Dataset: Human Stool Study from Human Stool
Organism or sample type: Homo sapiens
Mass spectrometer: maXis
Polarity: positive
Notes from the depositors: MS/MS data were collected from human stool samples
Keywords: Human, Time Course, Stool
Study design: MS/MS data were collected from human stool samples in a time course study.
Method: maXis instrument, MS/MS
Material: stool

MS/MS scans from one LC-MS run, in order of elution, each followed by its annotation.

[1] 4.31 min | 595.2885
  157.0978=100 [C7H13N2O2+]
  228.1338=93 [C10H18N3O3+]
  136.0763=87 [C8H10NO+]
  205.0967=56 [C11H13N2O2+]
  188.0718=55
  207.1143=39
  129.1027=37 [C6H13N2O+]
  368.1624=34
  159.0924=14 [C10H11N2+]
  223.1557=14 [C11H19N4O+]
  130.1069=13
  130.0650=13 [C9H8N+]
  229.1363=13
  346.2145=11
Best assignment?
C30H39N6O7+; most likely C30H38N6O7 as [M+H]+. No structure assigned. Class: Polypeptides.

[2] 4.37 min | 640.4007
  244.1293=100
  284.1960=37 [C14H26N3O3+]
  171.1140=22
  229.1535=16
  245.1348=16
  147.0758=12 [C5H11N2O3+]
  143.1168=10
  239.1754=9 [C13H23N2O2+]
  397.2802=9
  227.1013=8
  285.2009=7
  357.2141=7 [C16H29N4O5+]
  130.0504=5 [C5H8NO3+]
  268.1685=5
Annotation?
C30H54N7O8+; most likely C30H53N7O8 as [M+H]+. No structure assigned.

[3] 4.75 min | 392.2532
  120.0812=100 [C8H10N+]
  233.1650=52 [C14H21N2O+]
  121.0861=26
  180.1044=18
  136.0759=13 [C8H10NO+]
  254.1733=13
  279.1672=12
  192.0349=11
  390.2394=11
  203.0432=9
  234.1788=9
  126.0900=9
  161.0612=8
  303.0830=8
Which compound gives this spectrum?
Ion formula C21H34N3O4+; adduct and structure open.
Chance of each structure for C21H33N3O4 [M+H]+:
  Ile-Phe-Leu, CCC(C)C(N)C(=O)NC(Cc1ccccc1)C(=O)NC(CC(C)C)C(=O)O 0.14
  Leu-Phe-Leu, CC(C)CC(N)C(=O)NC(Cc1ccccc1)C(=O)NC(CC(C)C)C(=O)O 0.07
  Phe-Leu-Ile, CCC(C)C(NC(=O)C(CC(C)C)NC(=O)C(N)Cc1ccccc1)C(=O)O 0.07
  Phe-Leu-Leu, CC(C)CC(NC(=O)C(CC(C)C)NC(=O)C(N)Cc1ccccc1)C(=O)O 0.07
  Ile-Phe-Ile, CCC(C)C(N)C(=O)NC(Cc1ccccc1)C(=O)NC(C(=O)O)C(C)CC 0.06
  not listed 0.59

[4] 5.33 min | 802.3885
  529.2770=100
  284.1388=73 [C16H18N3O2+]
  412.1966=62
  530.2812=38
  256.1444=33 [C15H18N3O+]
  274.1194=29 [C14H16N3O3+]
  246.1435=26
  229.1192=22
  285.1421=20
  228.1345=20 [C10H18N3O3+]
  315.1429=16
  159.0910=13 [C10H11N2+]
  125.0707=12 [C6H9N2O+]
  371.1731=11
Which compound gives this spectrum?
C40H52N9O9+; most likely C40H51N9O9 as [M+H]+. No structure assigned. Class: Carboxylic acids and derivatives.
Chance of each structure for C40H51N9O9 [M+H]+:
  CC(C)C(NC(=O)C(CCC(N)=O)NC(=O)C(Cc1c[nH]c2ccccc12)NC(=O)C1CCCN1C(=O)C(Cc1c[nH]c2ccccc12)NC(=O)C(N)CO)C(=O)O (in silico) 0.18
  not listed 0.82

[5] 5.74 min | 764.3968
  219.1128=100 [C12H15N2O2+]
  191.1168=83 [C9H13N5+•]
  447.2249=68 [C22H31N4O6+]
  274.1172=56
  302.1117=51
  301.1537=46
  159.0926=44 [C10H11N2+]
  318.1804=36 [C17H24N3O3+]
  633.3011=26 [C33H41N6O7+]
  415.1974=23
  605.3074=23 [C32H41N6O6+]
  376.1825=23
  360.1689=22
  332.1911=21 [C13H26N5O5+]
What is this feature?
C39H54N7O9+; most likely C39H53N7O9 as [M+H]+. No structure assigned.

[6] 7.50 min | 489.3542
  205.1583=100 [C14H21O+]
  201.1638=62 [C15H21+]
  189.1635=57 [C14H21+]
  407.3289=46 [C29H43O+ loss of CH6O4]
  219.1722=43
  425.3394=31 [C29H45O2+ loss of CH2O2 + H2O]
  187.1469=28
  203.1811=26
  191.1777=25
  408.3335=22
  177.1642=22 [C13H21+]
  161.1307=21
  107.0852=21 [C8H11+]
  207.1730=21
What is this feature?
[M+H]+ of C30H48O5: euscaphic acid, CC1CCC2(C(=O)O)CCC3(C)C(=CCC4C5(C)CC(O)C(O)C(C)(C)C5CCC43C)C2C1(C)O, or an isomer much like it. Class: Prenol lipids.
Chance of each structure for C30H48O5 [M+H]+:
  euscaphic acid, CC1CCC2(C(=O)O)CCC3(C)C(=CCC4C5(C)CC(O)C(O)C(C)(C)C5CCC43C)C2C1(C)O 0.48
  arjunic acid, CC1(C)CCC2(C(=O)O)CCC3(C)C(=CCC4C5(C)CC(O)C(O)C(C)(C)C5CCC43C)C2C1O 0.07
  CC(C(=O)O)C1(O)CCC2C3=CCC4C5(C)CC(O)C(O)C(C)(C)C5CCC4(C)C3(C)CCC21C 0.04
  CC1(C)CCC2(C(=O)O)CCC3(C)C(=CCC4C5(C)CC(O)C(O)C(C)(C)C5CCC43C)C2(O)C1 0.04
  not listed 0.37

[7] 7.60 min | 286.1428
  201.0544=100 [C12H9O3+ loss of C5H11N]
  115.0550=32 [C9H7+]
  135.0439=28 [C8H7O2+]
  171.0447=27 [C11H7O2+]
  143.0489=25 [C10H7O+]
  286.1421=16 [precursor]
  173.0581=16
  202.0556=13
  159.0476=9
  136.0504=5
  157.1073=5
  144.0574=5
  151.0965=4
  182.0583=4
Annotation?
Ion formula C17H20NO3+; adduct and structure open. Class: Benzodioxoles.

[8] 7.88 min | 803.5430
  413.2655=100 [C24H38NaO4+]
  414.2698=30
  409.1751=11
  410.1787=8
  431.2737=5 [C33H35+]
  415.2718=4
  411.1842=3
  605.9127=3
  437.1924=2
Identity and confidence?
Ion formula C48H76NaO8+; adduct and structure open. Class: Steroids and steroid derivatives.

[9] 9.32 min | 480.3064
  165.0913=100 [C10H13O2+]
  339.2898=62 [C21H39O3+]
  166.0950=26
  308.2950=17 [C20H38NO+]
  340.2908=17
  137.1049=14
  205.1247=14
  155.0123=13
  478.2572=12
  265.2537=11 [C18H33O+]
  309.3017=11
  98.9750=10
  477.4126=9
  109.1003=9 [C8H13+]
What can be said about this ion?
LPE 18:1, C23H46NO7P, [M+H]+; lysophosphatidylethanolamine by its class-specific fragments.

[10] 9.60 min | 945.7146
  409.3452=100 [C29H45O+]
  410.3490=30
  203.1787=28 [C15H23+]
  207.1736=25 [C14H23O+]
  205.1584=24 [C14H21O+]
  427.3548=21 [C29H47O2+]
  189.1629=21 [C14H21+]
  437.3402=18 [C30H45O2+]
  249.1843=13 [C16H25O2+]
  455.3501=12 [C30H47O3+]
  438.3421=7
  428.3571=7
  391.3347=7 [C29H43+]
  177.1630=6 [C13H21+]
What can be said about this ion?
Ion formula C60H97O8+; adduct and structure open. Class: Prenol lipids.
Chance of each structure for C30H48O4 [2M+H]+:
  Maslinic acid, CC1(C)CCC2(C(=O)O)CCC3(C)C(=CCC4C5(C)CC(O)C(O)C(C)(C)C5CCC43C)C2C1 0.30
  Corosolic acid, CC1CCC2(C(=O)O)CCC3(C)C(=CCC4C5(C)CC(O)C(O)C(C)(C)C5CCC43C)C2C1C 0.24
  not listed 0.46

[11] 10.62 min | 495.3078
  155.0101=100 [C3H8O5P+]
  98.9856=32
  173.0226=14
  229.0486=11
  121.1056=5
  211.0330=5
  109.1005=5 [C8H13+]
  156.0126=5
  335.2549=4
  157.0132=4
  357.2287=3
  417.3311=3
  493.2493=3
  153.0596=3
What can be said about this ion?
Ion formula C24H48O8P+; adduct and structure open. Class: Glycerophospholipids.

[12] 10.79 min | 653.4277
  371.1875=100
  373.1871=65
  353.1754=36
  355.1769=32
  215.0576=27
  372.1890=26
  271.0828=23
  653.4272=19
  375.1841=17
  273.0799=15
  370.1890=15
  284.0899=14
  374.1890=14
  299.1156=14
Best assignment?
Unknown.

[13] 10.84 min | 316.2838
  141.1277=100 [C9H17O+]
  109.1020=44 [C8H13+]
  123.1177=41 [C9H15+]
  253.2510=41
  245.2254=39 [C18H29+ loss of H9NO3]
  161.1305=30
  133.1019=21 [C10H13+]
  299.2574=19 [C18H35O3+ loss of NH3]
  263.2362=17 [C18H31O+ loss of 2 H2O + NH3]
  175.1486=16
  151.1119=15 [C10H15O+]
  179.1443=14
  169.1571=14
  142.1303=13
What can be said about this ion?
C18H38NO3+; most likely C18H34O3 as [M+NH4]+. No structure assigned. Class: Fatty Acyls.
Chance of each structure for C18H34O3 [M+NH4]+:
  10-Oxooctadecanoic acid, CCCCCCCCC(=O)CCCCCCCCC(=O)O 0.48
  9-Oxooctadecanoic acid, CCCCCCCCCC(=O)CCCCCCCC(=O)O 0.03
  not listed 0.49

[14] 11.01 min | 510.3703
  369.3521=100 [C27H45+]
  142.0263=93 [C2H9NO4P+]
  147.1163=76 [C11H15+]
  161.1330=43 [C12H17+]
  370.3530=37
  189.1655=32
  149.1332=30 [C11H17+]
  355.2187=28
  133.1033=27
  243.2097=27 [C18H27+]
  175.1462=26
  233.2229=23
  119.0876=21
  247.2416=19 [C18H31+]
Best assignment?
C29H53NO4P+; most likely C29H52NO4P as [M+H]+. No structure assigned. Class: Steroids and steroid derivatives.
Chance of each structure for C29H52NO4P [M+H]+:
  CC(C)CCCC(C)C1CCC2C3CC=C4CC(OP(=O)(O)OCCN)CCC4(C)C3CCC12C 0.22
  CC(C)CCCC(C)C1CCC2C3CC=C4CC(NCCOP(=O)(O)O)CCC4(C)C3CCC12C (in silico) 0.04
  not listed 0.74

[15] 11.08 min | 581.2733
  537.2853=100 [C33H37N4O3+ loss of CO2]
  535.2703=65 [C33H35N4O3+ loss of CH2O2]
  538.2888=37
  536.2736=25
  539.2892=5
  579.3524=4
  449.2332=4
  508.2527=4
  535.3580=3
  506.2294=3
  507.2704=3
  461.2376=3
  463.2459=3
  434.2074=3
Best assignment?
C34H37N4O5+; most likely C34H36N4O5 as [M+H]+. No structure assigned. Class: Tetrapyrroles and derivatives.
Chance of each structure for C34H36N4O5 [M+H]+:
  C=Cc1c2[nH]c(c1C)C=C1NC(=C3c4[nH]c(c(C)c4C(=O)C3C(=O)O)C=c3[nH]c(c(C)c3CC)=C2)C(CCC(=O)O)C1C 0.44
  C=Cc1c(C)c2cc3nc(c(CC(=O)O)c4[nH]c(cc5nc(cc1[nH]2)C(C)=C5CC)c(C)c4C(=O)O)C(CCC=O)C3C 0.08
  CCC1=C(C)c2cc3nc(cc4[nH]c(c5c6[nH]c(cc1n2)c(C)c6C(=O)OC5=O)C(CCC(=O)O)C4C)C(C)=C3C(C)C 0.08
  not listed 0.40
